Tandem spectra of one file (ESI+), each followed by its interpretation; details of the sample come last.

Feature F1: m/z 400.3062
large, over 20%	84.044 [C4H6NO+]	102.055 [C4H8NO2+]	130.049 [C5H8NO3+]	148.060 [C5H10NO4+]
medium, 5 to 20%	131.053	149.063
small, up to 5%	85.048	95.086 [C7H11+]	109.102 [C8H13+]
Assignment: [M+H]+ of C22H41NO5; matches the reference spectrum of C(=O)(O)CCC(NC(=O)CCCCCCCCCCCCCCCC)C(=O)O. Chain, branch and double-bond positions are not determined. Observed at 476 s.

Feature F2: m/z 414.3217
large, over 20%	98.060 [C5H8NO+]	144.065 [C6H10NO3+]	162.076 [C6H12NO4+]
medium, 5 to 20%	116.071 [C5H10NO2+]	145.069
small, up to 5%	84.044 [C4H6NO+]	163.079
Assignment: [M+H]+ of aminoadipic acid-C17:0 (C23H43NO5); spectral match. CCCCCCCCCCCCCCCCC(=O)NC(CCCC(=O)O)C(=O)O The spectrum does not place double bonds or branches. Observed at 480 s.

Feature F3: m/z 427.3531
large, over 20%	112.076 [C6H10NO+]	175.108 [C7H15N2O3+]
medium, 5 to 20%	84.081 [C5H10N+]	113.080	129.102 [C6H13N2O+]	270.280
small, up to 5%	123.116 [C9H15+]	144.078	159.076	176.109
Assignment: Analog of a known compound (CCCCCCCCCCCCCCCC(=O)NCCCC(NC(C)=O)C(=O)O); mass difference +14.0157, +CH2. Formula C24H46N2O4, [M+H]+. The formula is firmer than the structure. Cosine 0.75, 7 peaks. Observed at 480 s.

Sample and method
Instrument: maXis
Study design: Crude synthetic mixtures of N-acyl amides, made with fatty acids of different chain lengths and unsaturation, were analysed by LC-MS/MS. The spectra serve as reference standards for reverse metabolomics searches of public datasets. There is no biological comparison.
Method: LC-MS/MS positive mode, maXis Q-ToF
Run type: standard
Material: synthetic N-acyl amide mixture from C17:0 fatty acid
Dataset: Synthetic mixtures of acyl amides
Accession: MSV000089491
